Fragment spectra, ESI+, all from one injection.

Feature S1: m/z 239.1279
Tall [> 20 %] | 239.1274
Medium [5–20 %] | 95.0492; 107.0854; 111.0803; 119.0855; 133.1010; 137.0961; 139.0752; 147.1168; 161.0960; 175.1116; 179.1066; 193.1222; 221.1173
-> Ion C13H19O4+, likely [M+H]+ of C13H18O4; structure open. Estimated probability 0.92. Observed at 5.5 min.
Peak assignments: 95.0492: C6H7O+; 107.0854: C8H11+; 111.0803: C7H11O+; 119.0855: C9H11+; 137.0961: C9H13O+; 139.0752: C8H11O2+; 147.1168: C11H15+; 161.0960: C11H13O+; 175.1116: C12H15O+; 179.1066: C11H15O2+; 193.1222: C12H17O2+; 221.1173: C13H17O3+; 239.1274: precursor

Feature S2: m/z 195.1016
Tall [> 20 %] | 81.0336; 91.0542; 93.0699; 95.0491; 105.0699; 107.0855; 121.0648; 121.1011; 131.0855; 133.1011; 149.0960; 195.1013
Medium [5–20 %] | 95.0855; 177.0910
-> The ion is C11H15O3+. Estimated probability 0.99. Observed at 5.6 min.
Peak assignments: 81.0336: C5H5O+; 91.0542: C7H7+; 93.0699: C7H9+; 95.0491: C6H7O+; 95.0855: C7H11+; 105.0699: C8H9+; 107.0855: C8H11+; 121.0648: C8H9O+; 131.0855: C10H11+; 149.0960: C10H13O+; 177.0910: C11H13O2+; 195.1013: precursor

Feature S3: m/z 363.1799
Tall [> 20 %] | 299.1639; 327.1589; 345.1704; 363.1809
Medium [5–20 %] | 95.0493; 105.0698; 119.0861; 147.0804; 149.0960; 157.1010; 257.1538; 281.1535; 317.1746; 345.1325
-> Ion C20H27O6+, likely [M+H]+ of C20H26O6; structure open. Estimated probability 0.90. Observed at 5.5 min.
Peak assignments: 95.0493: C6H7O+; 105.0698: C8H9+; 119.0861: C9H11+; 147.0804: C10H11O+; 149.0960: C10H13O+; 157.1010: C12H13+; 257.1538: C17H21O2+; 281.1535: C19H21O2+; 299.1639: C19H23O3+; 317.1746: C19H25O4+; 327.1589: C20H23O4+; 345.1704: C20H25O5+; 363.1809: precursor

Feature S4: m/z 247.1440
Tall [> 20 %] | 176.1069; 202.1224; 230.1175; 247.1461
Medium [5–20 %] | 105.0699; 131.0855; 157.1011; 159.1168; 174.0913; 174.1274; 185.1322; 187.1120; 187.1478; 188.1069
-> Unassigned. Observed at 5.5 min.

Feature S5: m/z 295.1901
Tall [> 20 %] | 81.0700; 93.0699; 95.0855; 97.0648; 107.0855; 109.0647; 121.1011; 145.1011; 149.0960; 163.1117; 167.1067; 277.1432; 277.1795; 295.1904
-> The ion is C17H27O4+. Estimated probability 1.00. Observed at 5.5 min.
Peak assignments: 81.0700: C6H9+; 93.0699: C7H9+; 95.0855: C7H11+; 97.0648: C6H9O+; 107.0855: C8H11+; 109.0647: C7H9O+; 149.0960: C10H13O+; 163.1117: C11H15O+; 167.1067: C10H15O2+; 277.1795: C17H25O3+; 295.1904: precursor

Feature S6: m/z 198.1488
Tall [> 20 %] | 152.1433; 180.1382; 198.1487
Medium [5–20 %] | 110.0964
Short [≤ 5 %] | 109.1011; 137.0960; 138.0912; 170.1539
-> The ion is C11H20NO2+. Estimated probability 1.00. Observed at 5.5 min.
Peak assignments: 109.1011: C8H13+; 110.0964: C7H12N+; 138.0912: C8H12NO+; 152.1433: C10H18N+; 170.1539: C10H20NO+; 180.1382: C11H18NO+; 198.1487: precursor

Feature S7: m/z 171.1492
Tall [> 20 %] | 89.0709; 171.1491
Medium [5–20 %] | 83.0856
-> Ion C9H19N2O+, likely [M+H]+ of C9H18N2O; structure open. Estimated probability 0.93. Observed at 5.6 min.
Peak assignments: 83.0856: C6H11+; 89.0709: C3H9N2O+; 171.1491: precursor
Structure candidates for C9H18N2O [M+H]+, most likely first: 8% 2-amino-N-cyclohexylpropanamide, CC(N)C(=O)NC1CCCCC1; 4% 2-(methylamino)-N-(1-methylcyclopentyl)acetamide, CNCC(=O)NC1(C)CCCC1; 4% 1-Cyclohexyl-3-ethylurea, CCNC(=O)NC1CCCCC1; 84% something else

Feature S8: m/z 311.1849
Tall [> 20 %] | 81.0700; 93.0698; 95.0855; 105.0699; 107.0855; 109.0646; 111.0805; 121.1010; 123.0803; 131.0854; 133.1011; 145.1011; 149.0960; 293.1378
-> The ion is C17H27O5+. Estimated probability 0.97. Observed at 5.5 min.
Peak assignments: 81.0700: C6H9+; 93.0698: C7H9+; 95.0855: C7H11+; 105.0699: C8H9+; 107.0855: C8H11+; 109.0646: C7H9O+; 111.0805: C7H11O+; 123.0803: C8H11O+; 131.0854: C10H11+; 149.0960: C10H13O+

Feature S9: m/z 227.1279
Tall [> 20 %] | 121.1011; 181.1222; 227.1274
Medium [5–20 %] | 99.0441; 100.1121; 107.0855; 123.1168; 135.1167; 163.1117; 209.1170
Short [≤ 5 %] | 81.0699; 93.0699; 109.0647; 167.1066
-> The ion is C12H19O4+. Estimated probability 1.00. Observed at 5.5 min.
Peak assignments: 81.0699: C6H9+; 93.0699: C7H9+; 99.0441: C5H7O2+; 107.0855: C8H11+; 109.0647: C7H9O+; 123.1168: C9H15+; 135.1167: C10H15+; 163.1117: C11H15O+; 181.1222: C11H17O2+; 209.1170: C12H17O3+; 227.1274: precursor
Structure candidates for C12H18O4 [M+H]+, most likely first: 14% 12-hydroxyjasmonic acid, O=C(O)CC1CCC(=O)C1CC=CCCO; 14% 5-[4-(5-oxooxolan-2-yl)butyl]oxolan-2-one, O=C1CCC(CCCCC2CCC(=O)O2)O1; 72% something else

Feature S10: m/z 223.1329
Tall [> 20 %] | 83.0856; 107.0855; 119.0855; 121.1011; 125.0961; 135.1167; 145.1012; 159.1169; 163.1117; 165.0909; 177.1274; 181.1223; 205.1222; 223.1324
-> The ion is C13H19O3+. Estimated probability 1.00. Observed at 5.5 min.
Peak assignments: 83.0856: C6H11+; 107.0855: C8H11+; 119.0855: C9H11+; 125.0961: C8H13O+; 135.1167: C10H15+; 163.1117: C11H15O+; 165.0909: C10H13O2+; 177.1274: C12H17O+; 181.1223: C11H17O2+; 205.1222: C13H17O2+; 223.1324: precursor

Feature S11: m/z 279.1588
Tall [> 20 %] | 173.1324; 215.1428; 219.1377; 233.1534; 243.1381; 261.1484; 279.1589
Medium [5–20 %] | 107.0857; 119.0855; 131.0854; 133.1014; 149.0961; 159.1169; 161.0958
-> Ion C16H23O4+, likely [M+H]+ of C16H22O4; structure open. Estimated probability 0.88. Observed at 5.6 min.
Peak assignments: 107.0857: C8H11+; 119.0855: C9H11+; 131.0854: C10H11+; 149.0961: C10H13O+; 161.0958: C11H13O+; 173.1324: C13H17+; 215.1428: C15H19O+; 219.1377: C14H19O2+; 233.1534: C15H21O2+; 243.1381: C16H19O2+; 261.1484: C16H21O3+; 279.1589: precursor

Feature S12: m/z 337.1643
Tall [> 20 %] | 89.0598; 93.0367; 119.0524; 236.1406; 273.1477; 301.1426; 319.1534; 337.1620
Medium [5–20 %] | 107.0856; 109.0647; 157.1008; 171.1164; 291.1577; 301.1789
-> Not annotated. Observed at 5.5 min.

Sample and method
Source given for the study: environmental samples
Acquired on: Q Exactive
Sample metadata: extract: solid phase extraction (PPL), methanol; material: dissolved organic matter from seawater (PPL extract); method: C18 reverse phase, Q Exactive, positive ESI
Study: Lab ETNP 2017 and 2018
Accession: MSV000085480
